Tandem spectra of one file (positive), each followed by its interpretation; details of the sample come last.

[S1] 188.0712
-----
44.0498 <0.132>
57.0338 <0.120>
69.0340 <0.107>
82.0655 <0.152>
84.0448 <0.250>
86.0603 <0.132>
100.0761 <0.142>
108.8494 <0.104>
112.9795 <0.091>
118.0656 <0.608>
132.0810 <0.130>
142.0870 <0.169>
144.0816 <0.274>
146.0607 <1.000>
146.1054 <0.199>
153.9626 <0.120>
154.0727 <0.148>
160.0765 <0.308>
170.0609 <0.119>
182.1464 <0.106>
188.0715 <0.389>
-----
Composition C11H10NO2+; not identified further. Likely class: Indoles and derivatives. Estimated probability 1.00. Energy setting: 50.

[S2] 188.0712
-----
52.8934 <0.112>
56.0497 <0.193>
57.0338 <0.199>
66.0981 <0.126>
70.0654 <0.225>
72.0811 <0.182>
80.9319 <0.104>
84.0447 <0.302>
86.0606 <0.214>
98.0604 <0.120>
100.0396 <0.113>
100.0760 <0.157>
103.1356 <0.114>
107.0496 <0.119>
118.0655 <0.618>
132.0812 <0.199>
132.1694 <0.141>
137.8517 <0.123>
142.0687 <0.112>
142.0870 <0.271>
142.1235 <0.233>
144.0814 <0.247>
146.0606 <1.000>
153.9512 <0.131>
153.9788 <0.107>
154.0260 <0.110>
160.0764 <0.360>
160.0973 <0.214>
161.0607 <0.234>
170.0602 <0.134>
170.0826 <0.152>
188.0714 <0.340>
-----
Fragment formulas: 146.0606 C9H8NO+, 118.0655 C8H8N+. Composition C11H10NO2+; not identified further. Estimated probability 1.00. Energy setting: 50.

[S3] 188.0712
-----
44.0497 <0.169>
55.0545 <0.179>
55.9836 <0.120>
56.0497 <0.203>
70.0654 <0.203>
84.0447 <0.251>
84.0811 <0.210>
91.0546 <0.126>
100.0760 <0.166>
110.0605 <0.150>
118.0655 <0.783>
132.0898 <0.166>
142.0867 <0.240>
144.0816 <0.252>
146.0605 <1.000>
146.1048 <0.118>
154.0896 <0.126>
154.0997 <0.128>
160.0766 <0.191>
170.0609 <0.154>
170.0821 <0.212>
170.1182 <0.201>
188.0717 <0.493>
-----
Composition C11H10NO2+; not identified further. Likely class: Indoles and derivatives. Estimated probability 1.00. Energy setting: 50.

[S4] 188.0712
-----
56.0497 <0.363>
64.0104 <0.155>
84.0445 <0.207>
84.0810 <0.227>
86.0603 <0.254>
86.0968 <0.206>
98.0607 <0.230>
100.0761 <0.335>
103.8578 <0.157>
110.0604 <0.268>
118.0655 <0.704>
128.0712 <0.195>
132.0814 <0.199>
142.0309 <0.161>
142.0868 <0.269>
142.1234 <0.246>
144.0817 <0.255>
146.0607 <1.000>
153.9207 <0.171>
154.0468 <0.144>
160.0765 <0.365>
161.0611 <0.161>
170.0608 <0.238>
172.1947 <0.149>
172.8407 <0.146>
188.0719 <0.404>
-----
Composition C11H10NO2+; not identified further. Estimated probability 1.00. Energy setting: 50.

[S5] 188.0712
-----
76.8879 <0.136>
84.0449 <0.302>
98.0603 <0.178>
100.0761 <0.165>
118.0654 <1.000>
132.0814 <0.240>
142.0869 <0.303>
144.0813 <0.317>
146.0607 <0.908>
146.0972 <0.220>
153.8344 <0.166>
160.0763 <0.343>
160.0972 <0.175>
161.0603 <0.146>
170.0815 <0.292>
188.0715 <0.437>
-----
Fragments: 160.0763 C10H10NO+, 146.0607 C9H8NO+, 144.0813 C10H10N+, 132.0814 C9H10N+, 118.0654 C8H8N+, 84.0449 C4H6NO+. Composition C11H10NO2+; not identified further. Estimated probability 0.99. Energy setting: 50.

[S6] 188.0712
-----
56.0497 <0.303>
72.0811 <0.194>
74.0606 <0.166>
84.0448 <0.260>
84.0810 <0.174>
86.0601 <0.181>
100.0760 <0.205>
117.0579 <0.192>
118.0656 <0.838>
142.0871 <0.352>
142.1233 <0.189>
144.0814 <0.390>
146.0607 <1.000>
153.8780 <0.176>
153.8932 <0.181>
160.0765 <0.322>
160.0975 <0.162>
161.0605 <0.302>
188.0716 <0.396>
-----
Peaks explained: 146.0607 C9H8NO+, 144.0814 C10H10N+, 118.0656 C8H8N+. Composition C11H10NO2+; not identified further. Likely class: Indoles and derivatives. Estimated probability 1.00. Energy setting: 50.

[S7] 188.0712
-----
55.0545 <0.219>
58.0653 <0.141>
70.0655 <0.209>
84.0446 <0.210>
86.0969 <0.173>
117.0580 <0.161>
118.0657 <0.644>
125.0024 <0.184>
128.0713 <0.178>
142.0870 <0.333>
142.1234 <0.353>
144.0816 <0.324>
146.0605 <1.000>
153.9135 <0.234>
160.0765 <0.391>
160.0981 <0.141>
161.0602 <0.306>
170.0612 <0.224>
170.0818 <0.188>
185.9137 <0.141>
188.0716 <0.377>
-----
Composition C11H10NO2+; not identified further. Estimated probability 1.00. Energy setting: 50.

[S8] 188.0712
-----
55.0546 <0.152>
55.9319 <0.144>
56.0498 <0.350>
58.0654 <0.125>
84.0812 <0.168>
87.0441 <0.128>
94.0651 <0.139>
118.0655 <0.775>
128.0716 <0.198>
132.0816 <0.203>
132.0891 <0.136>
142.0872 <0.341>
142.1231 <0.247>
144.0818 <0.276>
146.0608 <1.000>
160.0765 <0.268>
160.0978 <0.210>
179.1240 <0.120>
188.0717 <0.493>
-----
Composition C11H10NO2+; not identified further. Likely class: Indoles and derivatives. Estimated probability 1.00. Energy setting: 50.

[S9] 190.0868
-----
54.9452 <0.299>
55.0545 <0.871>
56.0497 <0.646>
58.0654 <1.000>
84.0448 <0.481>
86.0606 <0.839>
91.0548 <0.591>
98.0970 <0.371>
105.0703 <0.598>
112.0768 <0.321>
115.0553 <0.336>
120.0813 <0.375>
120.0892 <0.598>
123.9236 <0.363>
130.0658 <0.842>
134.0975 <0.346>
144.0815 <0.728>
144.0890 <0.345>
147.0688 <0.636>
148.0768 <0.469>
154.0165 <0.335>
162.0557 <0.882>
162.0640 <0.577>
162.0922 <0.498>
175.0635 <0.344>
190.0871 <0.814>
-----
Composition C11H12NO2+; not identified further. Estimated probability 0.97. Energy setting: 60.

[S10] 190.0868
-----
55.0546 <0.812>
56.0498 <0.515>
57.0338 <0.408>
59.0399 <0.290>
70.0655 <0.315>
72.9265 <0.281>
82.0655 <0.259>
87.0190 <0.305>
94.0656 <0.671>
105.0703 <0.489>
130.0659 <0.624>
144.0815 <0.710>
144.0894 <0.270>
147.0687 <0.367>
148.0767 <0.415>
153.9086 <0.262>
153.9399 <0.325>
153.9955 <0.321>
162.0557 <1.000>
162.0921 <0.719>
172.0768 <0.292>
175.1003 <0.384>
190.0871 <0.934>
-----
Composition C11H12NO2+; not identified further. Estimated probability 0.99. Energy setting: 60.
Structure candidates for C11H11NO2 [M+H]+, most likely first: Indole-3-propionic acid, O=C(O)CCc1c[nH]c2ccccc12 0.13; something else 0.87

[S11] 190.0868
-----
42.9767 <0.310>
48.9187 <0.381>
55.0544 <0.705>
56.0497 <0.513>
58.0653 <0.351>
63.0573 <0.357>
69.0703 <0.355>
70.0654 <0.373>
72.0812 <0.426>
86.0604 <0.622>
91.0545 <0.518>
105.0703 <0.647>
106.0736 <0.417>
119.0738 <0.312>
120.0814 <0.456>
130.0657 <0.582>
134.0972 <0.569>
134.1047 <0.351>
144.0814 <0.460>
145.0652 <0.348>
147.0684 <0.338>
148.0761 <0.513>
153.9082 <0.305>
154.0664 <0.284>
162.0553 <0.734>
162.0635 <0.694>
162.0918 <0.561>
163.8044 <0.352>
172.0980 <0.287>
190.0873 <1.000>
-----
Composition C11H12NO2+; not identified further. Estimated probability 0.96. Energy setting: 60.

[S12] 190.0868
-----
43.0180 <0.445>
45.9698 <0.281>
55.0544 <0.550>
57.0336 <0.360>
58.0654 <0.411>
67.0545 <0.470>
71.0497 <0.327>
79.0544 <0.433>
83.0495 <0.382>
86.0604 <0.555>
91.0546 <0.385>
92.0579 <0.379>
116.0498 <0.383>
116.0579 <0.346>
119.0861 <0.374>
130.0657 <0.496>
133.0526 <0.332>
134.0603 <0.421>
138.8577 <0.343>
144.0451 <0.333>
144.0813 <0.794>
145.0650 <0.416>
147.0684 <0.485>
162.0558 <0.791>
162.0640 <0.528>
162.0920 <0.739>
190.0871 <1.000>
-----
Assigned ions: 162.0920 C10H12NO+, 162.0558 C9H8NO2+, 144.0813 C10H10N+, 130.0657 C9H8N+, 86.0604 C4H8NO+, 55.0544 C4H7+. Composition C11H12NO2+; not identified further. Estimated probability 0.95. Energy setting: 60.

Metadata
MS platform: Thermo Orbitrap Exploris 480
Preparation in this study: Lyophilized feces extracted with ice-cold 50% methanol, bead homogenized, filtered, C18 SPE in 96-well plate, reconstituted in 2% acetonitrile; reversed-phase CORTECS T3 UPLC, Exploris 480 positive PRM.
Clinical group: ME/CFS patient
Material: feces
Extract: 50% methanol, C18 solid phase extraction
This injection: condition: MECFS; sample source: Fecal sample
Study: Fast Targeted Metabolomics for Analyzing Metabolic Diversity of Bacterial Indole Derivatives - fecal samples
